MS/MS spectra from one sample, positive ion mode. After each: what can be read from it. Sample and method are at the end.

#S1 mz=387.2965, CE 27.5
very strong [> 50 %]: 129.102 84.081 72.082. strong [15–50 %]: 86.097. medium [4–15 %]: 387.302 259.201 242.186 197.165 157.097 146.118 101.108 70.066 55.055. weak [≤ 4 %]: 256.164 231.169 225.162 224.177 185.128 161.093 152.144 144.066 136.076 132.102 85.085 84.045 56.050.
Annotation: Ion C19H39N4O4+, likely [M+H]+ of C19H38N4O4; structure open.
Assigned peaks: m/z 55.055 C4H7+; m/z 70.066 C4H8N+; m/z 72.082 C4H10N+; m/z 84.081 C5H10N+; m/z 86.097 C5H12N+; m/z 101.108 C5H13N2+; m/z 129.102 C6H13N2O+; m/z 146.118 C7H16NO2+; m/z 157.097 C7H13N2O2+; m/z 197.165 C11H21N2O+; m/z 242.186 C12H24N3O2+; m/z 259.201 C13H27N2O3+; m/z 387.302 C19H39N4O4+ (precursor)

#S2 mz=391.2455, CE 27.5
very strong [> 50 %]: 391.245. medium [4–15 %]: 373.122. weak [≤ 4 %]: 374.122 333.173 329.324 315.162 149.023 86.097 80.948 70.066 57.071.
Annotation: Unassigned.

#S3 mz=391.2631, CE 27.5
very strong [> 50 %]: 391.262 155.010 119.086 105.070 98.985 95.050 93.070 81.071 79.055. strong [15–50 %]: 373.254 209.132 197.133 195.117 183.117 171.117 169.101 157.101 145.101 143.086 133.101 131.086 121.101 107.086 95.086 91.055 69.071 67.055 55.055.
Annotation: Tentative composition C27H35O2+.
Assigned peaks: m/z 55.055 C4H7+; m/z 67.055 C5H7+; m/z 69.071 C5H9+; m/z 79.055 C6H7+; m/z 81.071 C6H9+; m/z 91.055 C7H7+; m/z 93.070 C7H9+; m/z 95.050 C6H7O+; m/z 95.086 C7H11+; m/z 105.070 C8H9+; m/z 107.086 C8H11+; m/z 119.086 C9H11+; m/z 121.101 C9H13+; m/z 131.086 C10H11+; m/z 133.101 C10H13+; m/z 143.086 C11H11+; m/z 145.101 C11H13+; m/z 157.101 C12H13+; m/z 169.101 C13H13+; m/z 171.117 C13H15+; m/z 183.117 C14H15+; m/z 195.117 C15H15+; m/z 197.133 C15H17+; m/z 209.132 C16H17+; m/z 373.254 C27H33O+; m/z 391.262 C27H35O2+ (precursor)

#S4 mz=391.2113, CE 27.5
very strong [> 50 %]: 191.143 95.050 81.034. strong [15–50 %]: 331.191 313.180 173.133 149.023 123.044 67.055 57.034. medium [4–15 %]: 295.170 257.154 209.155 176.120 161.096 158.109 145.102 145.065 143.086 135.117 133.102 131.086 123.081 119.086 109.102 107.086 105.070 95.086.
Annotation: Ion C22H31O6+, likely [M+H]+ of C22H30O6; structure open.
Assigned peaks: m/z 57.034 C3H5O+; m/z 67.055 C5H7+; m/z 81.034 C5H5O+; m/z 95.050 C6H7O+; m/z 95.086 C7H11+; m/z 105.070 C8H9+; m/z 107.086 C8H11+; m/z 109.102 C8H13+; m/z 119.086 C9H11+; m/z 123.044 C7H7O2+; m/z 123.081 C8H11O+; m/z 131.086 C10H11+; m/z 133.102 C10H13+; m/z 135.117 C10H15+; m/z 143.086 C11H11+; m/z 145.065 C10H9O+; m/z 145.102 C11H13+; m/z 149.023 C8H5O3+; m/z 158.109 C12H14+•; m/z 161.096 C11H13O+; m/z 173.133 C13H17+; m/z 191.143 C13H19O+; m/z 209.155 C13H21O2+; m/z 257.154 C17H21O2+; m/z 295.170 C20H23O2+; m/z 313.180 C20H25O3+; m/z 331.191 C20H27O4+

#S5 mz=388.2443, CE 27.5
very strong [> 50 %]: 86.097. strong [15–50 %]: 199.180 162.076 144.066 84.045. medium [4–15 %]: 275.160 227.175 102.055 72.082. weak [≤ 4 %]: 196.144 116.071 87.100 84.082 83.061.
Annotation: Ion C18H34N3O6+, likely [M+H]+ of C18H33N3O6; structure open.
Assigned peaks: m/z 72.082 C4H10N+; m/z 84.045 C4H6NO+; m/z 86.097 C5H12N+; m/z 102.055 C4H8NO2+; m/z 144.066 C6H10NO3+; m/z 162.076 C6H12NO4+; m/z 199.180 C11H23N2O+; m/z 227.175 C12H23N2O2+; m/z 275.160 C12H23N2O5+

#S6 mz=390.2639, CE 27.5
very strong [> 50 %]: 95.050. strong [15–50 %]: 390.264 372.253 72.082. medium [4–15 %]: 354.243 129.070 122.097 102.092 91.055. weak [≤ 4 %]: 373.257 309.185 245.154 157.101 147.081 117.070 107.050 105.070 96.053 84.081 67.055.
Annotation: Ion C23H36NO4+, likely [M+H]+ of C23H35NO4; structure open.
Assigned peaks: m/z 72.082 C4H10N+; m/z 91.055 C7H7+; m/z 95.050 C6H7O+; m/z 102.092 C5H12NO+; m/z 122.097 C8H12N+; m/z 129.070 C10H9+; m/z 354.243 C23H32NO2+; m/z 372.253 C23H34NO3+; m/z 390.264 C23H36NO4+ (precursor)

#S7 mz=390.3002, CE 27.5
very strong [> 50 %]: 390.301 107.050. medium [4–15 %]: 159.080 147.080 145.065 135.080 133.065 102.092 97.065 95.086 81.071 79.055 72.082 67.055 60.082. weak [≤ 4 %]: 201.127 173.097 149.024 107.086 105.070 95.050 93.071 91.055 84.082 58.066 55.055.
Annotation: Tentative composition C24H40NO3+.
Assigned peaks: m/z 60.082 C3H10N+; m/z 67.055 C5H7+; m/z 72.082 C4H10N+; m/z 79.055 C6H7+; m/z 81.071 C6H9+; m/z 95.086 C7H11+; m/z 97.065 C6H9O+; m/z 102.092 C5H12NO+; m/z 107.050 C7H7O+; m/z 133.065 C9H9O+; m/z 135.080 C9H11O+; m/z 145.065 C10H9O+; m/z 147.080 C10H11O+; m/z 159.080 C11H11O+; m/z 390.301 C24H40NO3+ (precursor)

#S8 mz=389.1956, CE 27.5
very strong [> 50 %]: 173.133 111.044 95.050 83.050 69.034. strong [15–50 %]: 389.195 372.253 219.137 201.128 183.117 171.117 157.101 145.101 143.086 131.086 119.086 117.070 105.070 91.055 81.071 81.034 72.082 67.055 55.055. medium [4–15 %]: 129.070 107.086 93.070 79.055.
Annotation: Ion formula C22H29O6+; adduct and structure open.
Assigned peaks: m/z 55.055 C4H7+; m/z 67.055 C5H7+; m/z 69.034 C4H5O+; m/z 79.055 C6H7+; m/z 81.034 C5H5O+; m/z 81.071 C6H9+; m/z 83.050 C5H7O+; m/z 91.055 C7H7+; m/z 93.070 C7H9+; m/z 95.050 C6H7O+; m/z 105.070 C8H9+; m/z 107.086 C8H11+; m/z 111.044 C6H7O2+; m/z 117.070 C9H9+; m/z 119.086 C9H11+; m/z 129.070 C10H9+; m/z 131.086 C10H11+; m/z 143.086 C11H11+; m/z 145.101 C11H13+; m/z 157.101 C12H13+; m/z 171.117 C13H15+; m/z 173.133 C13H17+; m/z 183.117 C14H15+; m/z 201.128 C14H17O+; m/z 389.195 C22H29O6+ (precursor)

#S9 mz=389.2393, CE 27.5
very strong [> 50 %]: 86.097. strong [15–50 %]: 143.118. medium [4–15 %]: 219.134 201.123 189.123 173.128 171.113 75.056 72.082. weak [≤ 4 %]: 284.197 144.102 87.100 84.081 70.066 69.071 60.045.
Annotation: Ion C17H33N4O6+, likely [M+H]+ of C17H32N4O6; structure open.
Assigned peaks: m/z 72.082 C4H10N+; m/z 75.056 C2H7N2O+; m/z 86.097 C5H12N+; m/z 143.118 C7H15N2O+; m/z 171.113 C8H15N2O2+; m/z 173.128 C8H17N2O2+; m/z 189.123 C8H17N2O3+; m/z 201.123 C9H17N2O3+; m/z 219.134 C9H19N2O4+

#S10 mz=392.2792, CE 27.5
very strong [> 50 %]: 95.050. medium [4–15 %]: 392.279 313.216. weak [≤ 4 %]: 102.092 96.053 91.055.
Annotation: Tentative composition C23H38NO4+.
Assigned peaks: m/z 95.050 C6H7O+; m/z 313.216 C21H29O2+; m/z 392.279 C23H38NO4+ (precursor)

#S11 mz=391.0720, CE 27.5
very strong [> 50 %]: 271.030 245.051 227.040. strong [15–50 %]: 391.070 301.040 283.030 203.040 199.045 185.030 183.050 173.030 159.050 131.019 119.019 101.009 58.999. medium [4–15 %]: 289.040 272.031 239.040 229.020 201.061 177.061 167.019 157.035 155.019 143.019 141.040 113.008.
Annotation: Not annotated.

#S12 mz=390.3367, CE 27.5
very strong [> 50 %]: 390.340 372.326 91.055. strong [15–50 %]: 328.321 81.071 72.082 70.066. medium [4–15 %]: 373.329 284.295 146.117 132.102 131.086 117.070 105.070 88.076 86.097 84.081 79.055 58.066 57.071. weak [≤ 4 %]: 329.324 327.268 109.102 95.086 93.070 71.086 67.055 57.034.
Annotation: Unknown.

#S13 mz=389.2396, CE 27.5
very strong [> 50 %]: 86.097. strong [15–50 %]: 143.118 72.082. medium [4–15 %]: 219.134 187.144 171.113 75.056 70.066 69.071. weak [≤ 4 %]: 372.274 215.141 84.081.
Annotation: Ion C17H33N4O6+, likely [M+H]+ of C17H32N4O6; structure open.
Assigned peaks: m/z 69.071 C5H9+; m/z 70.066 C4H8N+; m/z 72.082 C4H10N+; m/z 75.056 C2H7N2O+; m/z 86.097 C5H12N+; m/z 143.118 C7H15N2O+; m/z 171.113 C8H15N2O2+; m/z 187.144 C9H19N2O2+; m/z 219.134 C9H19N2O4+

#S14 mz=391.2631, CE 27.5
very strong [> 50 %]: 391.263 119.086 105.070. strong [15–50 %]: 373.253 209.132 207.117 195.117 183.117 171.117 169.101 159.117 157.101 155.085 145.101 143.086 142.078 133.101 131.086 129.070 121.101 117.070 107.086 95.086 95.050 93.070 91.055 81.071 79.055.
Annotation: Tentative composition C27H35O2+.
Assigned peaks: m/z 79.055 C6H7+; m/z 81.071 C6H9+; m/z 91.055 C7H7+; m/z 93.070 C7H9+; m/z 95.050 C6H7O+; m/z 95.086 C7H11+; m/z 105.070 C8H9+; m/z 107.086 C8H11+; m/z 117.070 C9H9+; m/z 119.086 C9H11+; m/z 121.101 C9H13+; m/z 129.070 C10H9+; m/z 131.086 C10H11+; m/z 133.101 C10H13+; m/z 142.078 C11H10+•; m/z 143.086 C11H11+; m/z 145.101 C11H13+; m/z 155.085 C12H11+; m/z 157.101 C12H13+; m/z 159.117 C12H15+; m/z 169.101 C13H13+; m/z 171.117 C13H15+; m/z 183.117 C14H15+; m/z 195.117 C15H15+; m/z 207.117 C16H15+; m/z 209.132 C16H17+; m/z 373.253 C27H33O+; m/z 391.263 C27H35O2+ (precursor)

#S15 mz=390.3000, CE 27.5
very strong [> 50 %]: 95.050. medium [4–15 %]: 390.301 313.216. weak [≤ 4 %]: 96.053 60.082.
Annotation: Ion formula C24H40NO3+; adduct and structure open.
Assigned peaks: m/z 95.050 C6H7O+; m/z 313.216 C21H29O2+; m/z 390.301 C24H40NO3+ (precursor)

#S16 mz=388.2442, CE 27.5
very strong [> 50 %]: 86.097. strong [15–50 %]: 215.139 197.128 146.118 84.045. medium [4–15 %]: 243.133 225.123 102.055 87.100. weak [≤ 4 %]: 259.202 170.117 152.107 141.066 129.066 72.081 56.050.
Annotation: Ion C18H34N3O6+, likely [M+H]+ of C18H33N3O6; structure open.
Assigned peaks: m/z 84.045 C4H6NO+; m/z 86.097 C5H12N+; m/z 102.055 C4H8NO2+; m/z 146.118 C7H16NO2+; m/z 197.128 C10H17N2O2+; m/z 215.139 C10H19N2O3+; m/z 225.123 C11H17N2O3+

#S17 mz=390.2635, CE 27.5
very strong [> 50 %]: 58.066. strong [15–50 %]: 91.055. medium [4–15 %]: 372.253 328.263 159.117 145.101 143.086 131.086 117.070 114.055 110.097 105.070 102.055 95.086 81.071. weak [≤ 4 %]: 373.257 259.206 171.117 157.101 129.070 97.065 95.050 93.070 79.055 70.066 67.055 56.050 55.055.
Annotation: Ion formula C23H36NO4+; adduct and structure open.
Assigned peaks: m/z 58.066 C3H8N+; m/z 81.071 C6H9+; m/z 91.055 C7H7+; m/z 95.086 C7H11+; m/z 102.055 C4H8NO2+; m/z 105.070 C8H9+; m/z 110.097 C7H12N+; m/z 114.055 C5H8NO2+; m/z 117.070 C9H9+; m/z 131.086 C10H11+; m/z 143.086 C11H11+; m/z 145.101 C11H13+; m/z 159.117 C12H15+; m/z 328.263 C22H34NO+; m/z 372.253 C23H34NO3+

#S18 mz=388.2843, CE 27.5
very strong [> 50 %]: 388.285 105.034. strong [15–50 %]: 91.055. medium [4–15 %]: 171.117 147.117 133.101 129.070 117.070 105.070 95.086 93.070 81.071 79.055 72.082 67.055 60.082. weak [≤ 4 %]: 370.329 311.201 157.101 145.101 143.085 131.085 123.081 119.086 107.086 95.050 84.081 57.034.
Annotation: Ion formula C24H38NO3+; adduct and structure open.
Assigned peaks: m/z 60.082 C3H10N+; m/z 67.055 C5H7+; m/z 72.082 C4H10N+; m/z 79.055 C6H7+; m/z 81.071 C6H9+; m/z 91.055 C7H7+; m/z 93.070 C7H9+; m/z 95.050 C6H7O+; m/z 95.086 C7H11+; m/z 105.034 C7H5O+; m/z 105.070 C8H9+; m/z 107.086 C8H11+; m/z 117.070 C9H9+; m/z 119.086 C9H11+; m/z 123.081 C8H11O+; m/z 129.070 C10H9+; m/z 131.085 C10H11+; m/z 133.101 C10H13+; m/z 143.085 C11H11+; m/z 145.101 C11H13+; m/z 147.117 C11H15+; m/z 157.101 C12H13+; m/z 171.117 C13H15+; m/z 388.285 C24H38NO3+ (precursor)

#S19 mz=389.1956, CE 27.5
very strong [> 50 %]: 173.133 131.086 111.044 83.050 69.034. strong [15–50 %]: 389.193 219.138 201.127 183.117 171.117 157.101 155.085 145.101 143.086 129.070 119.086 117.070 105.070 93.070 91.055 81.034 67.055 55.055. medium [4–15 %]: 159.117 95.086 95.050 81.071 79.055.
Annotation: Ion formula C22H29O6+; adduct and structure open.
Assigned peaks: m/z 55.055 C4H7+; m/z 67.055 C5H7+; m/z 69.034 C4H5O+; m/z 79.055 C6H7+; m/z 81.034 C5H5O+; m/z 81.071 C6H9+; m/z 83.050 C5H7O+; m/z 91.055 C7H7+; m/z 93.070 C7H9+; m/z 95.050 C6H7O+; m/z 95.086 C7H11+; m/z 105.070 C8H9+; m/z 111.044 C6H7O2+; m/z 117.070 C9H9+; m/z 119.086 C9H11+; m/z 129.070 C10H9+; m/z 131.086 C10H11+; m/z 143.086 C11H11+; m/z 145.101 C11H13+; m/z 155.085 C12H11+; m/z 157.101 C12H13+; m/z 159.117 C12H15+; m/z 171.117 C13H15+; m/z 173.133 C13H17+; m/z 183.117 C14H15+; m/z 201.127 C14H17O+; m/z 219.138 C14H19O2+; m/z 389.193 C22H29O6+ (precursor)

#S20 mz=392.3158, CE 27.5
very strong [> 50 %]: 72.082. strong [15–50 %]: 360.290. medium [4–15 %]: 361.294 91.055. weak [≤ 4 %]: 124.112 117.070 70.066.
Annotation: Ion formula C24H42NO3+; adduct and structure open.
Assigned peaks: m/z 72.082 C4H10N+; m/z 91.055 C7H7+; m/z 360.290 C23H38NO2+
Candidates for C24H41NO3 [M+H]+, with the chance of each: COC1CC2(C)C(CCC3C2CCC2(C)C(O)C(N4CCCC4)CC32)CC1O, p=24%; something else, p=76%
